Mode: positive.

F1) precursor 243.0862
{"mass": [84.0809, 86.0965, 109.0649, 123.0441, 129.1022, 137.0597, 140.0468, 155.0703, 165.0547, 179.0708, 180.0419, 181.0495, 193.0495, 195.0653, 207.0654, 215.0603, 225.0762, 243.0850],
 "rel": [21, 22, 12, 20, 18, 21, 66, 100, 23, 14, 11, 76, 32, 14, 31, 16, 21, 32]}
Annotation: Level 4: C11H14O6 | [M+H]+. Observed at 63 s.
Annotated peaks: 109.0649: C7H9O+; 123.0441: C7H7O2+; 137.0597: C8H9O2+; 140.0468: C7H8O3+•; 155.0703: C8H11O3+ (loss of C3H4O3); 165.0547: C9H9O3+ (loss of C2H6O3); 179.0708: C10H11O3+ (loss of CH2O2 + H2O); 180.0419: C9H8O4+•; 181.0495: C9H9O4+ (loss of C2H6O2); 193.0495: C10H9O4+ (loss of CH6O2); 195.0653: C10H11O4+ (loss of CH4O2); 207.0654: C11H11O4+ (loss of 2 H2O); 225.0762: C11H13O5+ (loss of H2O); 243.0850: precursor

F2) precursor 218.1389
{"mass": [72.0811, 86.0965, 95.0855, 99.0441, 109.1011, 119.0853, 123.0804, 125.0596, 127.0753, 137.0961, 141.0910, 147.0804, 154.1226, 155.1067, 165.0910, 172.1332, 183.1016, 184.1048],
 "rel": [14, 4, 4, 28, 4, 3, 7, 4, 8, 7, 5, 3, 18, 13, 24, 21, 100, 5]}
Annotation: Ion formula C10H20NO4+; adduct and structure open. (p = 1.00). Observed at 82 s.
Annotated peaks: 99.0441: C5H7O2+; 109.1011: C8H13+; 123.0804: C8H11O+ (loss of C2H9NO3); 127.0753: C7H11O2+ (loss of C3H9NO2); 137.0961: C9H13O+ (loss of CH7NO3); 141.0910: C8H13O2+ (loss of C2H7NO2); 154.1226: C9H16NO+ (loss of CH2O2 + H2O); 155.1067: C9H15O2+ (loss of CH5NO2); 165.0910: C10H13O2+ (loss of 2 H2O + NH3); 172.1332: C9H18NO2+ (loss of CH2O2); 183.1016: C10H15O3+ (loss of H2O + NH3)

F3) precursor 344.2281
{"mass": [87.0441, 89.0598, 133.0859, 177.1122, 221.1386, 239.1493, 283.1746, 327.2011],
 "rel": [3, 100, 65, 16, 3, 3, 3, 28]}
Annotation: [M+NH4]+ of C14H30O8: heptaethylene glycol, OCCOCCOCCOCCOCCOCCOCCO. Class: Organooxygen compounds. (p = 0.96). Observed at 113 s.
Annotated peaks: 89.0598: C4H9O2+ (piece *CCOCCO); 133.0859: C6H13O3+ (piece *CCOCCOCCO); 177.1122: C8H17O4+ (piece *CCOCCOCCOCCO); 327.2011: C14H31O8+ (loss of NH3)
Structure candidates for C14H30O8 [M+NH4]+, most likely first: heptaethylene glycol, OCCOCCOCCOCCOCCOCCOCCO (96%); not listed (4%)

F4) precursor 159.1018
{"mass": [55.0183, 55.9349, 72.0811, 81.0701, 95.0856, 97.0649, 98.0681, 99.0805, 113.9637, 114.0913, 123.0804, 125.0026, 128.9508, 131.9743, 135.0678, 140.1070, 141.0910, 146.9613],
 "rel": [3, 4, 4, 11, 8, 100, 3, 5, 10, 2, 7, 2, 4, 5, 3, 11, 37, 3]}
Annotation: Ion C8H15O3+, likely [M+H]+ of C8H14O3; structure open. (p = 0.92). Observed at 62 s.
Annotated peaks: 81.0701: C6H9+ (loss of C2H6O3); 95.0856: C7H11+ (loss of CH2O2 + H2O); 97.0649: C6H9O+ (loss of C2H6O2); 99.0805: C6H11O+ (loss of C2H4O2); 123.0804: C8H11O+ (loss of 2 H2O); 141.0910: C8H13O2+ (loss of H2O)

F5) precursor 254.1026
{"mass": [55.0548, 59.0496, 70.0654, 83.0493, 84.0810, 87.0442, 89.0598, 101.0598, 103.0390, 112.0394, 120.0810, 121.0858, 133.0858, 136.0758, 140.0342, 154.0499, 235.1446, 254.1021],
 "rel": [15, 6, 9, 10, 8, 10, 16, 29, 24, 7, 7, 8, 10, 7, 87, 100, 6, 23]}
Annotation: Ion C12H16NO5+, likely [M+H]+ of C12H15NO5; structure open. (p = 0.95). Observed at 64 s.
Annotated peaks: 55.0548: C4H7+; 59.0496: C3H7O+; 70.0654: C4H8N+; 83.0493: C5H7O+; 84.0810: C5H10N+; 87.0442: C4H7O2+; 89.0598: C4H9O2+; 101.0598: C5H9O2+; 103.0390: C4H7O3+; 112.0394: C5H6NO2+; 120.0810: C8H10N+; 133.0858: C6H13O3+; 136.0758: C8H10NO+; 140.0342: C6H6NO3+; 154.0499: C7H8NO3+; 254.1021: precursor

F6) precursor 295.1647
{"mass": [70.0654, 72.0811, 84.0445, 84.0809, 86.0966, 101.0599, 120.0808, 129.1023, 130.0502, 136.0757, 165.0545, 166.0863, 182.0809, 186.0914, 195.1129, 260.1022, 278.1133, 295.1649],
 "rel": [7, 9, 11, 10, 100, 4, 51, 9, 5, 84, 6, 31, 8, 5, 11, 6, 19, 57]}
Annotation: Formula C15H22N2O4, ion [M+H]+. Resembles H-Tyr-Leu-OH (CC(C)CC(NC(=O)C(N)Cc1ccc(O)cc1)C(=O)O) but not peak for peak; possibly an isomer. Observed at 83 s.
Annotated peaks: 70.0654: C4H8N+; 72.0811: C4H10N+; 84.0445: C4H6NO+; 84.0809: C5H10N+; 86.0966: C5H12N+; 120.0808: C8H10N+; 129.1023: C6H13N2O+; 136.0757: C8H10NO+; 166.0863: C9H12NO2+; 295.1649: precursor

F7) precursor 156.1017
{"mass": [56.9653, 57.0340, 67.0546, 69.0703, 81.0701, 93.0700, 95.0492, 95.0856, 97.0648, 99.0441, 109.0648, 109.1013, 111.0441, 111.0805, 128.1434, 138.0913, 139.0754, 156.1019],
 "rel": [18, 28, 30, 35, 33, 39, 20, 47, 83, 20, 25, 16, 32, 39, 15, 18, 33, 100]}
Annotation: Ion formula C8H14NO2+; adduct and structure open. (p = 0.99). Observed at 75 s.
Annotated peaks: 57.0340: C3H5O+ (loss of C5H9NO); 67.0546: C5H7+ (loss of C3H7NO2); 69.0703: C5H9+ (loss of C3H5NO2); 81.0701: C6H9+ (loss of C2H5NO2); 93.0700: C7H9+ (loss of CH5NO2); 95.0492: C6H7O+ (loss of C2H7NO); 95.0856: C7H11+ (loss of CH3NO2); 97.0648: C6H9O+ (loss of C2H5NO); 99.0441: C5H7O2+ (loss of C3H7N); 109.0648: C7H9O+ (loss of CH5NO); 111.0441: C6H7O2+ (loss of C2H7N); 111.0805: C7H11O+ (loss of CH3NO); 138.0913: C8H12NO+ (loss of H2O); 139.0754: C8H11O2+ (loss of NH3); 156.1019: precursor

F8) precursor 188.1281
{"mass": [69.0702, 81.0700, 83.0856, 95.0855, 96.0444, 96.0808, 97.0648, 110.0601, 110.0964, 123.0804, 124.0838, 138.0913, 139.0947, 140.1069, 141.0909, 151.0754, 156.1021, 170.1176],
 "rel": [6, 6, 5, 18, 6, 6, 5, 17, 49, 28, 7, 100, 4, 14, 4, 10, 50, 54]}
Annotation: Ion C9H18NO3+, likely [M+H]+ of C9H17NO3; structure open. (p = 0.98). Observed at 111 s.
Annotated peaks: 69.0702: C5H9+; 81.0700: C6H9+; 83.0856: C6H11+; 95.0855: C7H11+ (loss of C2H7NO3); 96.0444: C5H6NO+ (loss of C4H12O2); 96.0808: C6H10N+ (loss of C3H8O3); 97.0648: C6H9O+ (loss of C3H9NO2); 110.0601: C6H8NO+ (loss of C3H10O2); 110.0964: C7H12N+ (loss of C2H6O3); 123.0804: C8H11O+ (loss of CH7NO2); 138.0913: C8H12NO+ (loss of CH6O2); 140.1069: C8H14NO+ (loss of CH4O2); 156.1021: C8H14NO2+ (loss of CH4O); 170.1176: C9H16NO2+ (loss of H2O)

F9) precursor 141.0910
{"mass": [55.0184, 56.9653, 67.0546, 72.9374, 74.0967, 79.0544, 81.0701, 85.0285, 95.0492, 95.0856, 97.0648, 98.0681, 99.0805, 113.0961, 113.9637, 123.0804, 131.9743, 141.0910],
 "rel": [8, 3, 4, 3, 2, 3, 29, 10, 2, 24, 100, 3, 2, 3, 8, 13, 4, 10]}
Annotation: Ion formula C8H13O2+; adduct and structure open. (p = 1.00). Observed at 76 s.
Annotated peaks: 55.0184: C3H3O+ (loss of C5H10O); 67.0546: C5H7+ (loss of C3H6O2); 81.0701: C6H9+ (loss of C2H4O2); 85.0285: C4H5O2+ (loss of C4H8); 95.0856: C7H11+ (loss of CH2O2); 97.0648: C6H9O+ (loss of C2H4O); 123.0804: C8H11O+ (loss of H2O); 141.0910: precursor

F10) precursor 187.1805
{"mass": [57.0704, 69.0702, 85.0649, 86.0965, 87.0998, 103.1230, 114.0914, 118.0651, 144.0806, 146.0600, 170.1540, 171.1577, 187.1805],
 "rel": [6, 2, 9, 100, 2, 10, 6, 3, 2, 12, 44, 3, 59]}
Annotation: Ion formula C10H23N2O+; adduct and structure open. (p = 1.00). Observed at 63 s.
Annotated peaks: 57.0704: C4H9+; 85.0649: C5H9O+; 86.0965: C5H12N+; 103.1230: C5H15N2+ (loss of C5H8O); 114.0914: C6H12NO+ (loss of C4H11N); 170.1540: C10H20NO+ (loss of NH3); 187.1805: precursor

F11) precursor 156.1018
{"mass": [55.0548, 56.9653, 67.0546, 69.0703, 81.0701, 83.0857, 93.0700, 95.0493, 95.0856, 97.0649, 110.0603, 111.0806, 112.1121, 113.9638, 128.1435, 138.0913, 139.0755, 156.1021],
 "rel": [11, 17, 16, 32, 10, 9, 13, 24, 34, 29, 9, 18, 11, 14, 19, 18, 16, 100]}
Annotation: Ion formula C8H14NO2+; adduct and structure open. (p = 0.99). Observed at 99 s.
Annotated peaks: 55.0548: C4H7+; 67.0546: C5H7+ (loss of C3H7NO2); 69.0703: C5H9+ (loss of C3H5NO2); 81.0701: C6H9+ (loss of C2H5NO2); 83.0857: C6H11+ (loss of C2H3NO2); 93.0700: C7H9+ (loss of CH5NO2); 95.0493: C6H7O+ (loss of C2H7NO); 95.0856: C7H11+ (loss of CH3NO2); 97.0649: C6H9O+ (loss of C2H5NO); 110.0603: C6H8NO+ (loss of C2H6O); 111.0806: C7H11O+ (loss of CH3NO); 112.1121: C7H14N+ (loss of CO2); 138.0913: C8H12NO+ (loss of H2O); 139.0755: C8H11O2+ (loss of NH3); 156.1021: precursor

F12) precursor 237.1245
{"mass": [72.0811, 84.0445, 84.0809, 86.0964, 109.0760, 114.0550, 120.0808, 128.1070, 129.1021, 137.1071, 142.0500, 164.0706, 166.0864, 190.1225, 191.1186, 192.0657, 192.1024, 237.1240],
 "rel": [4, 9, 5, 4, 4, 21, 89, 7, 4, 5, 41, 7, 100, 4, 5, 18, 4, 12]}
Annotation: Level 3: C12H16N2O3 | [M+H]+ | Ala-phe or isomer | C(=O)(O)C(Cc1ccccc1)NC(=O)C(C)N. Observed at 66 s.
Annotated peaks: 120.0808: C8H10N+; 166.0864: C9H12NO2+ (loss of C3H5NO); 191.1186: C11H15N2O+ (loss of CH2O2); 237.1240: precursor

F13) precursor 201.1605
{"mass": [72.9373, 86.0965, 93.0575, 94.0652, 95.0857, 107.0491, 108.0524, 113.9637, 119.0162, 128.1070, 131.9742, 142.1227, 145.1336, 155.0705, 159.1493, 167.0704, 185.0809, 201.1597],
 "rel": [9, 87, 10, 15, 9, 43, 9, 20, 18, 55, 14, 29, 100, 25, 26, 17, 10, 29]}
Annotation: Ion C10H21N2O2+, likely [M+H]+ of C10H20N2O2; structure open. Class: Carboxylic acids and derivatives. (p = 0.99). Observed at 69 s.
Annotated peaks: 86.0965: C5H12N+; 94.0652: C6H8N+; 95.0857: C7H11+; 107.0491: C7H7O+ (loss of C3H14N2O); 128.1070: C7H14NO+ (loss of C3H7NO); 142.1227: C8H16NO+ (loss of C2H5NO); 145.1336: C7H17N2O+ (loss of C3H4O); 159.1493: C8H19N2O+ (loss of C2H2O); 201.1597: precursor
Structure candidates for C10H20N2O2 [M+H]+, most likely first: CCC(=O)NCCCCCNC(C)=O (in silico) (20%); not listed (80%)

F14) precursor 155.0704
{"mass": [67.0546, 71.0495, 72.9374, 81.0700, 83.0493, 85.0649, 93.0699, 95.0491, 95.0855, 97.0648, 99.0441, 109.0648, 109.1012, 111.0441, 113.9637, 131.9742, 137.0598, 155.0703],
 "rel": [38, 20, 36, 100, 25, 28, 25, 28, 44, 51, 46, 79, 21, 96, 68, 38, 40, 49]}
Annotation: Ion formula C8H11O3+; adduct and structure open. (p = 1.00). Observed at 85 s.
Annotated peaks: 67.0546: C5H7+ (loss of C3H4O3); 71.0495: C4H7O+ (loss of C4H4O2); 81.0700: C6H9+ (loss of C2H2O3); 83.0493: C5H7O+ (loss of C3H4O2); 85.0649: C5H9O+ (loss of C3H2O2); 93.0699: C7H9+ (loss of CH2O3); 95.0491: C6H7O+ (loss of C2H4O2); 97.0648: C6H9O+ (loss of C2H2O2); 99.0441: C5H7O2+ (loss of C3H4O); 109.0648: C7H9O+ (loss of CH2O2); 111.0441: C6H7O2+ (loss of C2H4O); 137.0598: C8H9O2+ (loss of H2O); 155.0703: precursor

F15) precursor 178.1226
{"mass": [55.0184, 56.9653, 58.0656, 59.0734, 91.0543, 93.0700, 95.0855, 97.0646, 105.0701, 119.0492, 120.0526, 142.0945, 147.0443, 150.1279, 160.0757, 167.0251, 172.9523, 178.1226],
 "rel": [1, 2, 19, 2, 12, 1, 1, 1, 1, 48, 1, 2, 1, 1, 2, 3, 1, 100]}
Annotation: Ion formula C11H16NO+; adduct and structure open. (p = 1.00). Observed at 85 s.
Annotated peaks: 58.0656: C3H8N+; 91.0543: C7H7+ (loss of C4H9NO); 119.0492: C8H7O+ (loss of C3H9N); 178.1226: precursor
Structure candidates for C11H16NO [M]+, most likely first: (2-formylphenyl)methyl-trimethylazanium, C[N+](C)(C)Cc1ccccc1C=O (16%); trimethyl(phenacyl)azanium, C[N+](C)(C)CC(=O)c1ccccc1 (9%); (3-formylphenyl)methyl-trimethylazanium, C[N+](C)(C)Cc1cccc(C=O)c1 (6%); not listed (69%)

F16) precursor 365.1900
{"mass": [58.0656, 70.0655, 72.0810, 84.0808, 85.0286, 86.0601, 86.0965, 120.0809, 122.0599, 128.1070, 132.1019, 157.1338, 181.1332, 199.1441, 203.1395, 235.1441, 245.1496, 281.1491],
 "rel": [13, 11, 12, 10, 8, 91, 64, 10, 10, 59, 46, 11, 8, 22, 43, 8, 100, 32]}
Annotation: Ion C15H29N2O8+, likely [M+H]+ of C15H28N2O8; structure open. Class: Carboxylic acids and derivatives. (p = 0.95). Observed at 72 s.
Annotated peaks: 58.0656: C3H8N+; 70.0655: C4H8N+; 72.0810: C4H10N+; 84.0808: C5H10N+; 85.0286: C4H5O2+; 86.0601: C4H8NO+; 86.0965: C5H12N+; 120.0809: C8H10N+; 122.0599: C7H8NO+; 128.1070: C7H14NO+; 132.1019: C6H14NO2+; 157.1338: C8H17N2O+; 181.1332: C10H17N2O+; 199.1441: C10H19N2O2+; 203.1395: C9H19N2O3+; 235.1441: C13H19N2O2+; 245.1496: C11H21N2O4+; 281.1491: C14H21N2O4+ (loss of CH8O4)

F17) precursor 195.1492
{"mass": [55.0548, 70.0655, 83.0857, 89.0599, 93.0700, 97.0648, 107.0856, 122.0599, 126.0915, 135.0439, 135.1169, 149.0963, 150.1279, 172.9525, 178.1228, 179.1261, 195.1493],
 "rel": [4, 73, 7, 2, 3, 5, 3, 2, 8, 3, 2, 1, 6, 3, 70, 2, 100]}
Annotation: Ion formula C11H19N2O+; adduct and structure open. (p = 0.99). Observed at 63 s.
Annotated peaks: 55.0548: C4H7+; 70.0655: C4H8N+; 83.0857: C6H11+; 93.0700: C7H9+; 97.0648: C6H9O+ (loss of C5H10N2); 126.0915: C7H12NO+ (loss of C4H7N); 150.1279: C10H16N+ (loss of CH3NO); 178.1228: C11H16NO+ (loss of NH3); 195.1493: precursor

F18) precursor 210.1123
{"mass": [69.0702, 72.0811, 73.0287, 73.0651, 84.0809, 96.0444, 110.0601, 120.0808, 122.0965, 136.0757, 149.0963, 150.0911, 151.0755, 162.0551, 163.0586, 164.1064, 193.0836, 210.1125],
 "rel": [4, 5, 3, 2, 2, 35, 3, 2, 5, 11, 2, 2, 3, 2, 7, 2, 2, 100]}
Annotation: Ion formula C11H16NO3+; adduct and structure open. (p = 1.00). Observed at 91 s.
Annotated peaks: 69.0702: C5H9+; 72.0811: C4H10N+; 73.0287: C3H5O2+; 73.0651: C4H9O+; 84.0809: C5H10N+; 96.0444: C5H6NO+; 110.0601: C6H8NO+; 120.0808: C8H10N+ (loss of C3H6O3); 122.0965: C8H12N+ (loss of C3H4O3); 136.0757: C8H10NO+ (loss of C3H6O2); 149.0963: C10H13O+ (loss of CH3NO2); 150.0911: C9H12NO+ (loss of C2H4O2); 151.0755: C9H11O2+ (loss of C2H5NO); 162.0551: C9H8NO2+ (loss of C2H8O); 164.1064: C10H14NO+ (loss of CH2O2); 210.1125: precursor

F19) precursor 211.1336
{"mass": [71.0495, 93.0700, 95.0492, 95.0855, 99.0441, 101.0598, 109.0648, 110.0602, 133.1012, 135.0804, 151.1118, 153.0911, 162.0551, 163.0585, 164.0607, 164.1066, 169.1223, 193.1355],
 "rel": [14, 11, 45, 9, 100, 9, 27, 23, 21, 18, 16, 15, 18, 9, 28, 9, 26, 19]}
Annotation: Ion formula C12H19O3+; adduct and structure open. (p = 1.00). Observed at 100 s.
Annotated peaks: 71.0495: C4H7O+; 93.0700: C7H9+; 95.0492: C6H7O+; 95.0855: C7H11+; 99.0441: C5H7O2+; 101.0598: C5H9O2+; 109.0648: C7H9O+; 133.1012: C10H13+ (loss of C2H6O3); 135.0804: C9H11O+ (loss of C3H8O2); 151.1118: C10H15O+ (loss of C2H4O2); 153.0911: C9H13O2+ (loss of C3H6O); 169.1223: C10H17O2+ (loss of C2H2O)

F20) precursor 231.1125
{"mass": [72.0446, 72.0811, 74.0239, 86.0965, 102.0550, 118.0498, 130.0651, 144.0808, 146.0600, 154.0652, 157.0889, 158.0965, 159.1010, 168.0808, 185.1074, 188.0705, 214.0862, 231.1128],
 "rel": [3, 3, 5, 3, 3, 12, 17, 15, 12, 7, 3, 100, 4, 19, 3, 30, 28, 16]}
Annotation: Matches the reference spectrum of Tetrahydroharman-3-carboxylic acid. Formula C13H14N2O2, ion [M+H]+, structure CC1NC(C(=O)O)Cc2c1[nH]c1ccccc21. Belongs to Alkaloids and derivatives > Harmala alkaloids. Observed at 105 s.
Annotated peaks: 74.0239: C2H4NO2+; 102.0550: C4H8NO2+; 130.0651: C9H8N+ indolylmethyl (quinolinium); 144.0808: C10H10N+ (loss of C3H5NO2); 146.0600: C9H8NO+ (loss of C4H7NO); 154.0652: C11H8N+ (loss of C2H7NO2); 158.0965: C11H12N+ (loss of C2H3NO2); 168.0808: C12H10N+ (loss of CH5NO2); 185.1074: C12H13N2+ (loss of CH2O2); 188.0705: C11H10NO2+ (loss of C2H5N); 214.0862: C13H12NO2+ (loss of NH3); 231.1128: precursor

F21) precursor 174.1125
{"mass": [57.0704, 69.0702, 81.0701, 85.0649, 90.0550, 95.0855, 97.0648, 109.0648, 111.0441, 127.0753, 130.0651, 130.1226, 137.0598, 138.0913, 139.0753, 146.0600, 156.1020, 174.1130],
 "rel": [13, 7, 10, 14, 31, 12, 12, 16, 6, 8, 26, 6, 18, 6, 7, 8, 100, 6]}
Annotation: Ion C8H16NO3+, likely [M+H]+ of C8H15NO3; structure open. Class: Carboxylic acids and derivatives. (p = 0.97). Observed at 76 s.
Annotated peaks: 57.0704: C4H9+; 69.0702: C5H9+; 81.0701: C6H9+ (loss of C2H7NO3); 85.0649: C5H9O+ (loss of C3H7NO2); 90.0550: C3H8NO2+ (loss of C5H8O); 95.0855: C7H11+ (loss of CH5NO3); 97.0648: C6H9O+ (loss of C2H7NO2); 109.0648: C7H9O+ (loss of CH7NO2); 111.0441: C6H7O2+ (loss of C2H9NO); 127.0753: C7H11O2+ (loss of CH5NO); 130.1226: C7H16NO+ (loss of CO2); 138.0913: C8H12NO+ (loss of 2 H2O); 139.0753: C8H11O2+ (loss of H2O + NH3); 156.1020: C8H14NO2+ (loss of H2O); 174.1130: precursor

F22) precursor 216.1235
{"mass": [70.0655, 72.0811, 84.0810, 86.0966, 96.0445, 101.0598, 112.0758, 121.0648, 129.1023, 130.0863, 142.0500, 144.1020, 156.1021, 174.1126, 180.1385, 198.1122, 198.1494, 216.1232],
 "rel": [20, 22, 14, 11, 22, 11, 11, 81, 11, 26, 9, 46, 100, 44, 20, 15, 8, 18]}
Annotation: Ion C10H18NO4+, likely [M+H]+ of C10H17NO4; structure open. (p = 0.92). Observed at 62 s.
Annotated peaks: 70.0655: C4H8N+; 72.0811: C4H10N+; 84.0810: C5H10N+; 86.0966: C5H12N+; 96.0445: C5H6NO+; 101.0598: C5H9O2+; 112.0758: C6H10NO+; 121.0648: C8H9O+ (loss of C2H9NO3); 130.0863: C6H12NO2+ (loss of C4H6O2); 142.0500: C6H8NO3+ (loss of C4H10O); 144.1020: C7H14NO2+ (loss of C3H4O2); 156.1021: C8H14NO2+ (loss of C2H4O2); 174.1126: C8H16NO3+ (loss of C2H2O); 198.1122: C10H16NO3+ (loss of H2O); 216.1232: precursor

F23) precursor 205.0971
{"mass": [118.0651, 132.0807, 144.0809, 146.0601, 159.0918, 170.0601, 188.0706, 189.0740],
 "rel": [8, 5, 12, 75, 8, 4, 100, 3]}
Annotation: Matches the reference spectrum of Tryptophan. Formula C11H12N2O2, ion [M+H]+, structure O=C(O)C(N)Cc1c[nH]c2ccccc12. The isomer O=C(O)CNCc1c[nH]c2ccccc12 fits about as well. Class: Indoles and derivatives. Observed at 65 s.
Annotated peaks: 118.0651: C8H8N+ (loss of C3H5NO2); 132.0807: C9H10N+ (loss of C2H3NO2); 144.0809: C10H10N+ (loss of CH3NO2); 146.0601: C9H8NO+ (loss of C2H5NO); 159.0918: C10H11N2+ (loss of CH2O2); 170.0601: C11H8NO+ (loss of H2O + NH3); 188.0706: C11H10NO2+ (loss of NH3)

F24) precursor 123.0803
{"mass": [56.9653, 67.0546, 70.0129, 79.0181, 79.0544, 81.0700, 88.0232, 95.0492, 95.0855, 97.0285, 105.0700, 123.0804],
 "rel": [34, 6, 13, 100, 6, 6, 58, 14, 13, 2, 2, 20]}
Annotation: Ion C8H11O+, likely [M+H]+ of C8H10O; structure open. (p = 0.98). Observed at 112 s.
Annotated peaks: 67.0546: C5H7+ (loss of C3H4O); 79.0181: C5H3O+ (loss of C3H8); 79.0544: C6H7+ (loss of C2H4O); 81.0700: C6H9+ (loss of C2H2O); 95.0492: C6H7O+ (loss of C2H4); 95.0855: C7H11+ (loss of CO); 123.0804: precursor

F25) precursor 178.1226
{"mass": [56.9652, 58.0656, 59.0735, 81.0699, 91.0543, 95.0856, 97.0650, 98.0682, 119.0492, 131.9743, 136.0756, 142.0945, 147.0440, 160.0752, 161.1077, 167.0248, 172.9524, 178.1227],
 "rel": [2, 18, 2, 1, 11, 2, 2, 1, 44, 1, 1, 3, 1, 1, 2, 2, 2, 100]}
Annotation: Ion formula C11H16NO+; adduct and structure open. (p = 1.00). Observed at 74 s.
Annotated peaks: 58.0656: C3H8N+; 91.0543: C7H7+ (loss of C4H9NO); 119.0492: C8H7O+ (loss of C3H9N); 178.1227: precursor
Structure candidates for C11H16NO [M]+, most likely first: (2-formylphenyl)methyl-trimethylazanium, C[N+](C)(C)Cc1ccccc1C=O (16%); trimethyl(phenacyl)azanium, C[N+](C)(C)CC(=O)c1ccccc1 (9%); (3-formylphenyl)methyl-trimethylazanium, C[N+](C)(C)Cc1cccc(C=O)c1 (6%); not listed (69%)

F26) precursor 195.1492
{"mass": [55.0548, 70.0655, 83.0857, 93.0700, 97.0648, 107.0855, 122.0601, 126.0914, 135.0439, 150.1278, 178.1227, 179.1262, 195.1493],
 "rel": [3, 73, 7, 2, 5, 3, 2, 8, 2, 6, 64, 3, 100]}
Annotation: Ion formula C11H19N2O+; adduct and structure open. (p = 0.99). Observed at 73 s.
Annotated peaks: 55.0548: C4H7+; 70.0655: C4H8N+; 83.0857: C6H11+; 97.0648: C6H9O+ (loss of C5H10N2); 126.0914: C7H12NO+ (loss of C4H7N); 150.1278: C10H16N+ (loss of CH3NO); 178.1227: C11H16NO+ (loss of NH3); 195.1493: precursor

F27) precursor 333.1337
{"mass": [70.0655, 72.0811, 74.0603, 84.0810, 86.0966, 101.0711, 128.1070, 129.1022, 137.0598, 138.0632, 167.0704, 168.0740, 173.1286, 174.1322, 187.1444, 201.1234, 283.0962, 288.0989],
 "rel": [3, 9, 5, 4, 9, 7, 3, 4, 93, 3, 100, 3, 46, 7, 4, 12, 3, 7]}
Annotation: Ion formula C18H21O6+; adduct and structure open. (p = 1.00). Observed at 109 s.
Annotated peaks: 137.0598: C8H9O2+; 167.0704: C9H11O3+

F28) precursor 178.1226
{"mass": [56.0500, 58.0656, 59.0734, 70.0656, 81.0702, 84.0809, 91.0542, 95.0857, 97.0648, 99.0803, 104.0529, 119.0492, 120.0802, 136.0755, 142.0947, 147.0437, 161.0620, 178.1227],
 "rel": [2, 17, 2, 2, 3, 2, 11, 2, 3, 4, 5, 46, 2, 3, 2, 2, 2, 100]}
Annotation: Ion formula C11H16NO+; adduct and structure open. (p = 1.00). Observed at 64 s.
Annotated peaks: 56.0500: C3H6N+; 58.0656: C3H8N+; 81.0702: C6H9+ (loss of C5H7NO); 84.0809: C5H10N+ (loss of C6H6O); 91.0542: C7H7+ (loss of C4H9NO); 97.0648: C6H9O+ (loss of C5H7N); 99.0803: C6H11O+ (loss of C5H5N); 119.0492: C8H7O+ (loss of C3H9N); 136.0755: C8H10NO+ (loss of C3H6); 178.1227: precursor
Structure candidates for C11H16NO [M]+, most likely first: (2-formylphenyl)methyl-trimethylazanium, C[N+](C)(C)Cc1ccccc1C=O (16%); trimethyl(phenacyl)azanium, C[N+](C)(C)CC(=O)c1ccccc1 (9%); (3-formylphenyl)methyl-trimethylazanium, C[N+](C)(C)Cc1cccc(C=O)c1 (6%); not listed (69%)

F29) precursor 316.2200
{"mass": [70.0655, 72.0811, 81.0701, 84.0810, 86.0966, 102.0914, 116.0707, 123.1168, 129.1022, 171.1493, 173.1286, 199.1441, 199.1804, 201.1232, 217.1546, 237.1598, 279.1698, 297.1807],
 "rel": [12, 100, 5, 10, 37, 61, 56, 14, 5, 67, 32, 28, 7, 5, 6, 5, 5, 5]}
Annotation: Ion C15H30N3O4+, likely [M+H]+ of C15H29N3O4; structure open. (p = 0.95). Observed at 100 s.
Annotated peaks: 70.0655: C4H8N+; 72.0811: C4H10N+; 81.0701: C6H9+; 84.0810: C5H10N+; 86.0966: C5H12N+; 102.0914: C5H12NO+; 116.0707: C5H10NO2+; 123.1168: C9H15+; 129.1022: C6H13N2O+; 171.1493: C9H19N2O+; 173.1286: C8H17N2O2+; 199.1441: C10H19N2O2+; 199.1804: C11H23N2O+; 201.1232: C9H17N2O3+; 217.1546: C10H21N2O3+ (loss of C5H9NO); 237.1598: C13H21N2O2+ (loss of C2H9NO2)

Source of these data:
Sample origin: Homo sapiens
Acquired on: Q Exactive
Study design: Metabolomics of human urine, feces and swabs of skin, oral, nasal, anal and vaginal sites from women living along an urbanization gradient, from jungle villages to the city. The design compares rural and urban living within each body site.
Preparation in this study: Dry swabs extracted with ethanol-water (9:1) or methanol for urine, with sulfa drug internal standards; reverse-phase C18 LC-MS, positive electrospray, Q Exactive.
Extract: ethanol-water (9:1)
Clinical group: healthy
Method: C18 positive ESI, Q Exactive
Material: feces
Data set: Amerindians UrbanizationGradient
Keywords: feces, urine, skin, urban
